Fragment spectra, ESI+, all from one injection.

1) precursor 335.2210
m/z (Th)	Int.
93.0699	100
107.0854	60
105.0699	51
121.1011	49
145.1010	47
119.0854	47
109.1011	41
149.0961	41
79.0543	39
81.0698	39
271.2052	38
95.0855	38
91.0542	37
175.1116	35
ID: C20H31O4+; most likely C20H30O4 as [M+H]+. No structure assigned. Class: Prenol lipids.
Annotated peaks: 79.0543 C6H7+; 81.0698 C6H9+; 91.0542 C7H7+; 93.0699 C7H9+; 95.0855 C7H11+; 105.0699 C8H9+; 107.0854 C8H11+; 109.1011 C8H13+; 119.0854 C9H11+; 121.1011 C9H13+; 145.1010 C11H13+; 149.0961 C10H13O+; 175.1116 C12H15O+; 271.2052 C19H27O+ (CH2O2 + H2O lost)

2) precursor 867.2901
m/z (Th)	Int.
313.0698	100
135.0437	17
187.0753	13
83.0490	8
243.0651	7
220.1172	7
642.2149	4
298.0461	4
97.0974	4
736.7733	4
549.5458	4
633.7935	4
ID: C40H51O21+; most likely C40H50O21 as [M+H]+. No structure assigned. Class: Flavonoids.
Annotated peaks: 83.0490 C5H7O+; 135.0437 C8H7O2+; 187.0753 C12H11O2+; 243.0651 C14H11O4+; 313.0698 C17H13O6+

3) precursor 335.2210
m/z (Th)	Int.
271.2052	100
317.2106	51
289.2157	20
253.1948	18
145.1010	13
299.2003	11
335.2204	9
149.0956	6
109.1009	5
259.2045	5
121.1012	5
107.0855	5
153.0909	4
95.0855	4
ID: C20H31O4+; most likely C20H30O4 as [M+H]+. No structure assigned. Class: Prenol lipids.
Structure candidates for C20H30O4 [M+H]+, most likely first: C=CC1(C)CC(O)C2(CCC3C(C)(C(=O)O)CCCC3(C)C2=O)C1 (9%); 8alpha-8-Hydroxy-12-oxo-13-abieten-18-oic acid, CC(C)C1=CC2(O)CCC3C(C)(C(=O)O)CCCC3(C)C2CC1=O (7%); not listed (84%)
Annotated peaks: 107.0855 C8H11+; 109.1009 C8H13+; 121.1012 C9H13+; 145.1010 C11H13+; 149.0956 C10H13O+; 153.0909 C9H13O2+; 253.1948 C19H25+ (CH6O4 lost); 271.2052 C19H27O+ (CH2O2 + H2O lost); 289.2157 C19H29O2+ (CH2O2 lost); 299.2003 C20H27O2+ (2 H2O lost); 317.2106 C20H29O3+ (H2O lost); 335.2204 precursor

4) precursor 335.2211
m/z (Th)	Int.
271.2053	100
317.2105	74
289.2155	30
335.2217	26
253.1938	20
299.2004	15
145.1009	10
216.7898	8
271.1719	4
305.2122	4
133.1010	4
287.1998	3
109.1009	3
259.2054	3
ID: C20H31O4+; most likely C20H30O4 as [M+H]+. No structure assigned.
Structure candidates for C20H30O4 [M+H]+, most likely first: C=CC1(C)CC(O)C2(CCC3C(C)(C(=O)O)CCCC3(C)C2=O)C1 (21%); CC12CCOC1C1C(=O)CC3C(C)(C(=O)O)CCCC3(C)C1CC2 (9%); CC1(C2CO2)CC2CCC3C(C)(C(=O)O)CCCC3(C)C23OC3C1 (7%); not listed (63%)
Annotated peaks: 145.1009 C11H13+; 271.2053 C19H27O+ (CH2O2 + H2O lost); 289.2155 C19H29O2+ (CH2O2 lost); 299.2004 C20H27O2+ (2 H2O lost); 317.2105 C20H29O3+ (H2O lost); 335.2217 precursor

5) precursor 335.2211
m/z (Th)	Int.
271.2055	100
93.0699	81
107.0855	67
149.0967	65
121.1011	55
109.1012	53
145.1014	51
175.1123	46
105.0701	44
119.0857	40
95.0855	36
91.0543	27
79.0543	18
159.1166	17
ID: C20H31O4+; most likely C20H30O4 as [M+H]+. No structure assigned.
Annotated peaks: 79.0543 C6H7+; 91.0543 C7H7+; 93.0699 C7H9+; 95.0855 C7H11+; 105.0701 C8H9+; 107.0855 C8H11+; 109.1012 C8H13+; 119.0857 C9H11+; 121.1011 C9H13+; 145.1014 C11H13+; 149.0967 C10H13O+; 159.1166 C12H15+; 175.1123 C12H15O+; 271.2055 C19H27O+ (CH2O2 + H2O lost)

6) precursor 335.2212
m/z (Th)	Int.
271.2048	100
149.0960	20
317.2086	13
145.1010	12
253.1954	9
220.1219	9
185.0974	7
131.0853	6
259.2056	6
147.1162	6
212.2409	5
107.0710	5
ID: C20H31O4+; most likely C20H30O4 as [M+H]+. No structure assigned.
Annotated peaks: 107.0710 C4H11O3+; 131.0853 C10H11+; 145.1010 C11H13+; 147.1162 C11H15+; 149.0960 C10H13O+; 253.1954 C19H25+ (CH6O4 lost); 259.2056 C18H27O+ (C2H4O3 lost); 271.2048 C19H27O+ (CH2O2 + H2O lost)

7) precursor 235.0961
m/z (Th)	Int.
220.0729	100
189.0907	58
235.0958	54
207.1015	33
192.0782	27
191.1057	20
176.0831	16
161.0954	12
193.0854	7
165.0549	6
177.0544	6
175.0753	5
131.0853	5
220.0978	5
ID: The ion is C13H15O4+.
Annotated peaks: 131.0853 C10H11+; 161.0954 C11H13O+ (C2H2O3 lost); 165.0549 C9H9O3+ (C4H6O lost); 175.0753 C11H11O2+ (C2H4O2 lost); 176.0831 C11H12O2+•; 177.0544 C10H9O3+ (C3H6O lost); 189.0907 C12H13O2+ (CH2O2 lost); 191.1057 C12H15O2+ (CO2 lost); 192.0782 C11H12O3+•; 193.0854 C11H13O3+ (C2H2O lost); 207.1015 C12H15O3+ (CO lost); 220.0729 C12H12O4+•; 235.0958 precursor

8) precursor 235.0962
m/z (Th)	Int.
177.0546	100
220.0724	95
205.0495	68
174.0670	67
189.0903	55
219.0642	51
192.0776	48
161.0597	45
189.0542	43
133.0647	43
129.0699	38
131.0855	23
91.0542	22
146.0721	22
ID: C13H15O4+; most likely C13H14O4 as [M+H]+. No structure assigned.
Annotated peaks: 91.0542 C7H7+; 129.0699 C10H9+; 131.0855 C10H11+; 133.0647 C9H9O+; 146.0721 C10H10O+•; 161.0597 C10H9O2+ (C3H6O2 lost); 174.0670 C11H10O2+•; 177.0546 C10H9O3+ (C3H6O lost); 189.0542 C11H9O3+ (C2H6O lost); 189.0903 C12H13O2+ (CH2O2 lost); 192.0776 C11H12O3+•; 205.0495 C11H9O4+ (C2H6 lost); 219.0642 C12H11O4+ (CH4 lost); 220.0724 C12H12O4+•

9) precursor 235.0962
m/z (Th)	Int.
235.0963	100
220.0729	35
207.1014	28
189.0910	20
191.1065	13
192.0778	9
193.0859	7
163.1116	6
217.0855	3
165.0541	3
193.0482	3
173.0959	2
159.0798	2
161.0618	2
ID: The ion is C13H15O4+.
Annotated peaks: 159.0798 C11H11O+ (C2H4O3 lost); 163.1116 C11H15O+ (C2O3 lost); 165.0541 C9H9O3+ (C4H6O lost); 173.0959 C12H13O+ (CH2O3 lost); 189.0910 C12H13O2+ (CH2O2 lost); 191.1065 C12H15O2+ (CO2 lost); 192.0778 C11H12O3+•; 193.0859 C11H13O3+ (C2H2O lost); 207.1014 C12H15O3+ (CO lost); 217.0855 C13H13O3+ (H2O lost); 220.0729 C12H12O4+•; 235.0963 precursor

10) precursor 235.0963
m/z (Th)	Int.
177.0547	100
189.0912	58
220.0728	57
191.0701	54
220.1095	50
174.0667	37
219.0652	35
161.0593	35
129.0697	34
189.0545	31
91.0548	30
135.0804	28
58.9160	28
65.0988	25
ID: C13H15O4+; most likely C13H14O4 as [M+H]+. No structure assigned.
Annotated peaks: 91.0548 C7H7+; 129.0697 C10H9+; 135.0804 C9H11O+; 161.0593 C10H9O2+ (C3H6O2 lost); 174.0667 C11H10O2+•; 177.0547 C10H9O3+ (C3H6O lost); 189.0545 C11H9O3+ (C2H6O lost); 189.0912 C12H13O2+ (CH2O2 lost); 191.0701 C11H11O3+ (C2H4O lost); 219.0652 C12H11O4+ (CH4 lost); 220.0728 C12H12O4+•

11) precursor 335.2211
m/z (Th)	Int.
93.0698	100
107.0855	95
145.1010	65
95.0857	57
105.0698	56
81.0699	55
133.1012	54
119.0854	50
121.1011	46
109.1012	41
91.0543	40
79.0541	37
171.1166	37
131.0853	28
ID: C20H31O4+; most likely C20H30O4 as [M+H]+. No structure assigned. Class: Prenol lipids.
Annotated peaks: 79.0541 C6H7+; 81.0699 C6H9+; 91.0543 C7H7+; 93.0698 C7H9+; 95.0857 C7H11+; 105.0698 C8H9+; 107.0855 C8H11+; 109.1012 C8H13+; 119.0854 C9H11+; 121.1011 C9H13+; 131.0853 C10H11+; 133.1012 C10H13+; 145.1010 C11H13+; 171.1166 C13H15+

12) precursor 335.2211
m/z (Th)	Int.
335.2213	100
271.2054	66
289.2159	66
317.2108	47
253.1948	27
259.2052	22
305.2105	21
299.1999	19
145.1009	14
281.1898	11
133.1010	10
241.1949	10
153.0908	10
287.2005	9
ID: C20H31O4+; most likely C20H30O4 as [M+H]+. No structure assigned.
Structure candidates for C20H30O4 [M+H]+, most likely first: C=CC1(C)CC(O)C2(CCC3C(C)(C(=O)O)CCCC3(C)C2=O)C1 (21%); CC12CCOC1C1C(=O)CC3C(C)(C(=O)O)CCCC3(C)C1CC2 (9%); CC1(C2CO2)CC2CCC3C(C)(C(=O)O)CCCC3(C)C23OC3C1 (7%); not listed (63%)
Annotated peaks: 133.1010 C10H13+; 145.1009 C11H13+; 153.0908 C9H13O2+; 241.1949 C18H25+ (C2H6O4 lost); 253.1948 C19H25+ (CH6O4 lost); 259.2052 C18H27O+ (C2H4O3 lost); 271.2054 C19H27O+ (CH2O2 + H2O lost); 281.1898 C20H25O+ (3 H2O lost); 287.2005 C19H27O2+ (CH4O2 lost); 289.2159 C19H29O2+ (CH2O2 lost); 299.1999 C20H27O2+ (2 H2O lost); 305.2105 C19H29O3+ (CH2O lost); 317.2108 C20H29O3+ (H2O lost); 335.2213 precursor

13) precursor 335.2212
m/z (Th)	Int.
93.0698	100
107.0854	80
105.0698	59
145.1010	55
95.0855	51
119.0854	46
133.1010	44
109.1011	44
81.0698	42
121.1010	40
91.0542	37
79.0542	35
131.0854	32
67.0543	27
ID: C20H31O4+; most likely C20H30O4 as [M+H]+. No structure assigned. Class: Prenol lipids.
Annotated peaks: 67.0543 C5H7+; 79.0542 C6H7+; 81.0698 C6H9+; 91.0542 C7H7+; 93.0698 C7H9+; 95.0855 C7H11+; 105.0698 C8H9+; 107.0854 C8H11+; 109.1011 C8H13+; 119.0854 C9H11+; 121.1010 C9H13+; 131.0854 C10H11+; 133.1010 C10H13+; 145.1010 C11H13+

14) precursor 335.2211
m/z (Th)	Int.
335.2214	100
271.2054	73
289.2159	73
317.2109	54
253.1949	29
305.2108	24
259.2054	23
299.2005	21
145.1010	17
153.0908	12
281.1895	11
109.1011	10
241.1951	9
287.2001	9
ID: C20H31O4+; most likely C20H30O4 as [M+H]+. No structure assigned.
Structure candidates for C20H30O4 [M+H]+, most likely first: C=CC1(C)CC(O)C2(CCC3C(C)(C(=O)O)CCCC3(C)C2=O)C1 (21%); CC12CCOC1C1C(=O)CC3C(C)(C(=O)O)CCCC3(C)C1CC2 (9%); CC1(C2CO2)CC2CCC3C(C)(C(=O)O)CCCC3(C)C23OC3C1 (7%); not listed (63%)
Annotated peaks: 109.1011 C8H13+; 145.1010 C11H13+; 153.0908 C9H13O2+; 241.1951 C18H25+ (C2H6O4 lost); 253.1949 C19H25+ (CH6O4 lost); 259.2054 C18H27O+ (C2H4O3 lost); 271.2054 C19H27O+ (CH2O2 + H2O lost); 281.1895 C20H25O+ (3 H2O lost); 287.2001 C19H27O2+ (CH4O2 lost); 289.2159 C19H29O2+ (CH2O2 lost); 299.2005 C20H27O2+ (2 H2O lost); 305.2108 C19H29O3+ (CH2O lost); 317.2109 C20H29O3+ (H2O lost); 335.2214 precursor

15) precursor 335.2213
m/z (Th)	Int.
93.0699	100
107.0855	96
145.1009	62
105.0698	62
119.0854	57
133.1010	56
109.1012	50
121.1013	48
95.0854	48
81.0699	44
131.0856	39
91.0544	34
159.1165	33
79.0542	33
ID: C20H31O4+; most likely C20H30O4 as [M+H]+. No structure assigned. Class: Prenol lipids.
Annotated peaks: 79.0542 C6H7+; 81.0699 C6H9+; 91.0544 C7H7+; 93.0699 C7H9+; 95.0854 C7H11+; 105.0698 C8H9+; 107.0855 C8H11+; 109.1012 C8H13+; 119.0854 C9H11+; 121.1013 C9H13+; 131.0856 C10H11+; 133.1010 C10H13+; 145.1009 C11H13+; 159.1165 C12H15+

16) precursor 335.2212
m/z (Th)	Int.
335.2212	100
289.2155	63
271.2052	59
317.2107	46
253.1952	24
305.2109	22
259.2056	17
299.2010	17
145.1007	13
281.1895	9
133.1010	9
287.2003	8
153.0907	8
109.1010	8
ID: C20H31O4+; most likely C20H30O4 as [M+H]+. No structure assigned.
Structure candidates for C20H30O4 [M+H]+, most likely first: C=CC1(C)CC(O)C2(CCC3C(C)(C(=O)O)CCCC3(C)C2=O)C1 (21%); CC12CCOC1C1C(=O)CC3C(C)(C(=O)O)CCCC3(C)C1CC2 (9%); CC1(C2CO2)CC2CCC3C(C)(C(=O)O)CCCC3(C)C23OC3C1 (7%); not listed (63%)
Annotated peaks: 109.1010 C8H13+; 133.1010 C10H13+; 145.1007 C11H13+; 153.0907 C9H13O2+; 253.1952 C19H25+ (CH6O4 lost); 259.2056 C18H27O+ (C2H4O3 lost); 271.2052 C19H27O+ (CH2O2 + H2O lost); 281.1895 C20H25O+ (3 H2O lost); 287.2003 C19H27O2+ (CH4O2 lost); 289.2155 C19H29O2+ (CH2O2 lost); 299.2010 C20H27O2+ (2 H2O lost); 305.2109 C19H29O3+ (CH2O lost); 317.2107 C20H29O3+ (H2O lost); 335.2212 precursor

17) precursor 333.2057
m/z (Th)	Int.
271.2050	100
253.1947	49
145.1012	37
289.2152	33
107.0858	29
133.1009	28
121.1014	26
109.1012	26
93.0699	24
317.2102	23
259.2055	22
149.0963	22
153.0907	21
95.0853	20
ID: The ion is C20H29O4+.
Annotated peaks: 93.0699 C7H9+; 95.0853 C7H11+; 107.0858 C8H11+; 109.1012 C8H13+; 121.1014 C9H13+; 133.1009 C10H13+; 145.1012 C11H13+; 149.0963 C10H13O+; 153.0907 C9H13O2+; 253.1947 C19H25+ (CH4O4 lost); 259.2055 C18H27O+ (C2H2O3 lost); 271.2050 C19H27O+ (CH2O3 lost); 289.2152 C19H29O2+ (CO2 lost)

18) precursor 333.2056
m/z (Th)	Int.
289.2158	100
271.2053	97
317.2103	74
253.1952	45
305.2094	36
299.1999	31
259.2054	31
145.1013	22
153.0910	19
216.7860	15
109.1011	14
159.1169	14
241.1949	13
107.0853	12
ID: The ion is C20H29O4+.
Annotated peaks: 107.0853 C8H11+; 109.1011 C8H13+; 145.1013 C11H13+; 153.0910 C9H13O2+; 159.1169 C12H15+; 241.1949 C18H25+ (C2H4O4 lost); 253.1952 C19H25+ (CH4O4 lost); 259.2054 C18H27O+ (C2H2O3 lost); 271.2053 C19H27O+ (CH2O3 lost); 289.2158 C19H29O2+ (CO2 lost)

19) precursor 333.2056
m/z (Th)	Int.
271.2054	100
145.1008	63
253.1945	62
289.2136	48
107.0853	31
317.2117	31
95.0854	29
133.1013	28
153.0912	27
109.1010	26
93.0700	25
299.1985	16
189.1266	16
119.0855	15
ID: The ion is C20H29O4+.
Annotated peaks: 93.0700 C7H9+; 95.0854 C7H11+; 107.0853 C8H11+; 109.1010 C8H13+; 119.0855 C9H11+; 133.1013 C10H13+; 145.1008 C11H13+; 153.0912 C9H13O2+; 189.1266 C13H17O+; 253.1945 C19H25+ (CH4O4 lost); 271.2054 C19H27O+ (CH2O3 lost)

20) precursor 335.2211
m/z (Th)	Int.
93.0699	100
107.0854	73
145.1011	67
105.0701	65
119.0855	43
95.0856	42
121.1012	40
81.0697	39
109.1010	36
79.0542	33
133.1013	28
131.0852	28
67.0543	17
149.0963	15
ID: C20H31O4+; most likely C20H30O4 as [M+H]+. No structure assigned. Class: Prenol lipids.
Annotated peaks: 67.0543 C5H7+; 79.0542 C6H7+; 81.0697 C6H9+; 93.0699 C7H9+; 95.0856 C7H11+; 105.0701 C8H9+; 107.0854 C8H11+; 109.1010 C8H13+; 119.0855 C9H11+; 121.1012 C9H13+; 131.0852 C10H11+; 133.1013 C10H13+; 145.1011 C11H13+; 149.0963 C10H13O+

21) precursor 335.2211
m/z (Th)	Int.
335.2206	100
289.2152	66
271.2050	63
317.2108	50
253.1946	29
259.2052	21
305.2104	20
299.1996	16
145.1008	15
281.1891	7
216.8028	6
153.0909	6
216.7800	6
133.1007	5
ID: C20H31O4+; most likely C20H30O4 as [M+H]+. No structure assigned.
Structure candidates for C20H30O4 [M+H]+, most likely first: C=CC1(C)CC(O)C2(CCC3C(C)(C(=O)O)CCCC3(C)C2=O)C1 (21%); CC12CCOC1C1C(=O)CC3C(C)(C(=O)O)CCCC3(C)C1CC2 (9%); CC1(C2CO2)CC2CCC3C(C)(C(=O)O)CCCC3(C)C23OC3C1 (7%); not listed (63%)
Annotated peaks: 133.1007 C10H13+; 145.1008 C11H13+; 153.0909 C9H13O2+; 253.1946 C19H25+ (CH6O4 lost); 259.2052 C18H27O+ (C2H4O3 lost); 271.2050 C19H27O+ (CH2O2 + H2O lost); 281.1891 C20H25O+ (3 H2O lost); 289.2152 C19H29O2+ (CH2O2 lost); 305.2104 C19H29O3+ (CH2O lost); 317.2108 C20H29O3+ (H2O lost); 335.2206 precursor

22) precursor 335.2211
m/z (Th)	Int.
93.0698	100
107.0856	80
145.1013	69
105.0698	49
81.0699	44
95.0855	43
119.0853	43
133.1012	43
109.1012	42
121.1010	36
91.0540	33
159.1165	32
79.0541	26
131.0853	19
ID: C20H31O4+; most likely C20H30O4 as [M+H]+. No structure assigned. Class: Prenol lipids.
Annotated peaks: 79.0541 C6H7+; 81.0699 C6H9+; 91.0540 C7H7+; 93.0698 C7H9+; 95.0855 C7H11+; 105.0698 C8H9+; 107.0856 C8H11+; 109.1012 C8H13+; 119.0853 C9H11+; 121.1010 C9H13+; 131.0853 C10H11+; 133.1012 C10H13+; 145.1013 C11H13+; 159.1165 C12H15+

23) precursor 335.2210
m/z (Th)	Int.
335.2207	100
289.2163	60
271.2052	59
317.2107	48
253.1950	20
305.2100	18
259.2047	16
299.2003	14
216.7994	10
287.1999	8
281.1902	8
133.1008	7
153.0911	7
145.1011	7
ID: C20H31O4+; most likely C20H30O4 as [M+H]+. No structure assigned.
Structure candidates for C20H30O4 [M+H]+, most likely first: C=CC1(C)CC(O)C2(CCC3C(C)(C(=O)O)CCCC3(C)C2=O)C1 (21%); CC12CCOC1C1C(=O)CC3C(C)(C(=O)O)CCCC3(C)C1CC2 (9%); CC1(C2CO2)CC2CCC3C(C)(C(=O)O)CCCC3(C)C23OC3C1 (7%); not listed (63%)
Annotated peaks: 133.1008 C10H13+; 145.1011 C11H13+; 153.0911 C9H13O2+; 253.1950 C19H25+ (CH6O4 lost); 259.2047 C18H27O+ (C2H4O3 lost); 271.2052 C19H27O+ (CH2O2 + H2O lost); 281.1902 C20H25O+ (3 H2O lost); 287.1999 C19H27O2+ (CH4O2 lost); 289.2163 C19H29O2+ (CH2O2 lost); 299.2003 C20H27O2+ (2 H2O lost); 317.2107 C20H29O3+ (H2O lost); 335.2207 precursor

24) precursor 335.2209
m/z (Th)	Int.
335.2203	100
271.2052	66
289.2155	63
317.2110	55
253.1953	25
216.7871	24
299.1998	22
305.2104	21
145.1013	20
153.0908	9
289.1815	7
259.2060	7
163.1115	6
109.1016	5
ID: C20H31O4+; most likely C20H30O4 as [M+H]+. No structure assigned.
Structure candidates for C20H30O4 [M+H]+, most likely first: C=CC1(C)CC(O)C2(CCC3C(C)(C(=O)O)CCCC3(C)C2=O)C1 (21%); CC12CCOC1C1C(=O)CC3C(C)(C(=O)O)CCCC3(C)C1CC2 (9%); CC1(C2CO2)CC2CCC3C(C)(C(=O)O)CCCC3(C)C23OC3C1 (7%); not listed (63%)
Annotated peaks: 109.1016 C8H13+; 145.1013 C11H13+; 153.0908 C9H13O2+; 163.1115 C11H15O+; 253.1953 C19H25+ (CH6O4 lost); 259.2060 C18H27O+ (C2H4O3 lost); 271.2052 C19H27O+ (CH2O2 + H2O lost); 289.2155 C19H29O2+ (CH2O2 lost); 299.1998 C20H27O2+ (2 H2O lost); 305.2104 C19H29O3+ (CH2O lost); 317.2110 C20H29O3+ (H2O lost); 335.2203 precursor

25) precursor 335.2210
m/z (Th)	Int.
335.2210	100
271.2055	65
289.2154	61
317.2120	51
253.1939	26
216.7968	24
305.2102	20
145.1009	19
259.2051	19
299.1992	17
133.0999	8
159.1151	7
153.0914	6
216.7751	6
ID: C20H31O4+; most likely C20H30O4 as [M+H]+. No structure assigned.
Structure candidates for C20H30O4 [M+H]+, most likely first: C=CC1(C)CC(O)C2(CCC3C(C)(C(=O)O)CCCC3(C)C2=O)C1 (21%); CC12CCOC1C1C(=O)CC3C(C)(C(=O)O)CCCC3(C)C1CC2 (9%); CC1(C2CO2)CC2CCC3C(C)(C(=O)O)CCCC3(C)C23OC3C1 (7%); not listed (63%)
Annotated peaks: 145.1009 C11H13+; 153.0914 C9H13O2+; 259.2051 C18H27O+ (C2H4O3 lost); 271.2055 C19H27O+ (CH2O2 + H2O lost); 289.2154 C19H29O2+ (CH2O2 lost); 305.2102 C19H29O3+ (CH2O lost); 317.2120 C20H29O3+ (H2O lost); 335.2210 precursor

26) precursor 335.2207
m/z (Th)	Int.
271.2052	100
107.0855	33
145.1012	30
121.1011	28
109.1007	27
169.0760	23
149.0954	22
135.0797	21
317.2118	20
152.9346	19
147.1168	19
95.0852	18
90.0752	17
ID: C20H31O4+; most likely C20H30O4 as [M+H]+. No structure assigned. Class: Prenol lipids.
Structure candidates for C20H30O4 [M+H]+, most likely first: 8alpha-8-Hydroxy-12-oxo-13-abieten-18-oic acid, CC(C)C1=CC2(O)CCC3C(C)(C(=O)O)CCCC3(C)C2CC1=O (15%); C=CC1(C)CC(O)C2(CCC3C(C)(C(=O)O)CCCC3(C)C2=O)C1 (12%); CC1(O)C(=O)C23CCC4C(C)(C(=O)O)CCCC4(C)C2CCC1C3 (10%); CC(C)C1(O)C=C2C(=O)CC3C(C)(C(=O)O)CCCC3(C)C2CC1 (10%); CC(C)C1=CC23CCC4C(C)(C(=O)O)CCCC4(C)C2CC1OO3 (9%); not listed (44%)
Annotated peaks: 95.0852 C7H11+; 107.0855 C8H11+; 109.1007 C8H13+; 121.1011 C9H13+; 135.0797 C9H11O+; 145.1012 C11H13+; 147.1168 C11H15+; 149.0954 C10H13O+; 271.2052 C19H27O+ (CH2O2 + H2O lost); 317.2118 C20H29O3+ (H2O lost)

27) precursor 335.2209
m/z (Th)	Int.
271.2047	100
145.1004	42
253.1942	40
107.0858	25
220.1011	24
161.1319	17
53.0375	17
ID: The ion is C20H31O4+.
Structure candidates for C20H30O4 [M+H]+, most likely first: CC12CC(O)C3C(CCC4CC(OC=O)CCC43C)C1CCC2=O (9%); CC12CCC3C(CCC4C(C)(C(=O)O)CCC(O)C34C)(CC1=O)C2 (3%); not listed (88%)
Annotated peaks: 107.0858 C8H11+; 145.1004 C11H13+; 161.1319 C12H17+; 253.1942 C19H25+ (CH6O4 lost); 271.2047 C19H27O+ (CH2O2 + H2O lost)

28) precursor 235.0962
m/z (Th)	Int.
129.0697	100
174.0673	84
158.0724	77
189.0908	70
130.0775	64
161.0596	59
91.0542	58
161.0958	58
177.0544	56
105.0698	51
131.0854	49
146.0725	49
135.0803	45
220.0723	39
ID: C13H15O4+; most likely C13H14O4 as [M+H]+. No structure assigned.
Annotated peaks: 91.0542 C7H7+; 105.0698 C8H9+; 129.0697 C10H9+; 130.0775 C10H10+•; 131.0854 C10H11+; 135.0803 C9H11O+; 146.0725 C10H10O+•; 158.0724 C11H10O+•; 161.0596 C10H9O2+ (C3H6O2 lost); 161.0958 C11H13O+ (C2H2O3 lost); 174.0673 C11H10O2+•; 177.0544 C10H9O3+ (C3H6O lost); 189.0908 C12H13O2+ (CH2O2 lost); 220.0723 C12H12O4+•

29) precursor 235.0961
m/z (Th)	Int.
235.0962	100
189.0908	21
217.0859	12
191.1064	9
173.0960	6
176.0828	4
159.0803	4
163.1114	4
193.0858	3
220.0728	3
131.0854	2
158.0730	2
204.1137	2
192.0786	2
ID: C13H15O4+; most likely C13H14O4 as [M+H]+. No structure assigned.
Annotated peaks: 131.0854 C10H11+; 159.0803 C11H11O+ (C2H4O3 lost); 163.1114 C11H15O+ (C2O3 lost); 173.0960 C12H13O+ (CH2O3 lost); 176.0828 C11H12O2+•; 189.0908 C12H13O2+ (CH2O2 lost); 191.1064 C12H15O2+ (CO2 lost); 193.0858 C11H13O3+ (C2H2O lost); 217.0859 C13H13O3+ (H2O lost); 220.0728 C12H12O4+•; 235.0962 precursor

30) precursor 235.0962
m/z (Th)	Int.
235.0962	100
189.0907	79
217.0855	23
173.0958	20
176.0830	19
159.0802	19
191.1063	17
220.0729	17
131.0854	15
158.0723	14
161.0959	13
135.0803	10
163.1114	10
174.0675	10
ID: C13H15O4+; most likely C13H14O4 as [M+H]+. No structure assigned.
Annotated peaks: 131.0854 C10H11+; 135.0803 C9H11O+; 158.0723 C11H10O+•; 159.0802 C11H11O+ (C2H4O3 lost); 161.0959 C11H13O+ (C2H2O3 lost); 163.1114 C11H15O+ (C2O3 lost); 173.0958 C12H13O+ (CH2O3 lost); 174.0675 C11H10O2+•; 176.0830 C11H12O2+•; 189.0907 C12H13O2+ (CH2O2 lost); 191.1063 C12H15O2+ (CO2 lost); 217.0855 C13H13O3+ (H2O lost); 220.0729 C12H12O4+•; 235.0962 precursor

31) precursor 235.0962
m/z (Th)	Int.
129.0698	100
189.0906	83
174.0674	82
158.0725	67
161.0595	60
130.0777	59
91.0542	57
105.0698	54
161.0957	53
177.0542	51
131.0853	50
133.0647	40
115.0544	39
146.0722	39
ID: C13H15O4+; most likely C13H14O4 as [M+H]+. No structure assigned.
Annotated peaks: 91.0542 C7H7+; 105.0698 C8H9+; 115.0544 C9H7+; 129.0698 C10H9+; 130.0777 C10H10+•; 131.0853 C10H11+; 133.0647 C9H9O+; 146.0722 C10H10O+•; 158.0725 C11H10O+•; 161.0595 C10H9O2+ (C3H6O2 lost); 161.0957 C11H13O+ (C2H2O3 lost); 174.0674 C11H10O2+•; 177.0542 C10H9O3+ (C3H6O lost); 189.0906 C12H13O2+ (CH2O2 lost)

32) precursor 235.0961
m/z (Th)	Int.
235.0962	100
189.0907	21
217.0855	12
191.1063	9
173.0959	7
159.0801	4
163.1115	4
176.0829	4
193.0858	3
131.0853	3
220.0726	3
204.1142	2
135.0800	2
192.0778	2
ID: C13H15O4+; most likely C13H14O4 as [M+H]+. No structure assigned.
Annotated peaks: 131.0853 C10H11+; 135.0800 C9H11O+; 159.0801 C11H11O+ (C2H4O3 lost); 163.1115 C11H15O+ (C2O3 lost); 173.0959 C12H13O+ (CH2O3 lost); 176.0829 C11H12O2+•; 189.0907 C12H13O2+ (CH2O2 lost); 191.1063 C12H15O2+ (CO2 lost); 193.0858 C11H13O3+ (C2H2O lost); 217.0855 C13H13O3+ (H2O lost); 220.0726 C12H12O4+•; 235.0962 precursor

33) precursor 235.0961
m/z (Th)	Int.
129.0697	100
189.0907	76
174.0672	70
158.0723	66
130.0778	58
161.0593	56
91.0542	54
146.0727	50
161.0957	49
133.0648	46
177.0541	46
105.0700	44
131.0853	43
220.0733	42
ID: C13H15O4+; most likely C13H14O4 as [M+H]+. No structure assigned.
Annotated peaks: 91.0542 C7H7+; 105.0700 C8H9+; 129.0697 C10H9+; 130.0778 C10H10+•; 131.0853 C10H11+; 133.0648 C9H9O+; 146.0727 C10H10O+•; 158.0723 C11H10O+•; 161.0593 C10H9O2+ (C3H6O2 lost); 161.0957 C11H13O+ (C2H2O3 lost); 174.0672 C11H10O2+•; 177.0541 C10H9O3+ (C3H6O lost); 189.0907 C12H13O2+ (CH2O2 lost); 220.0733 C12H12O4+•
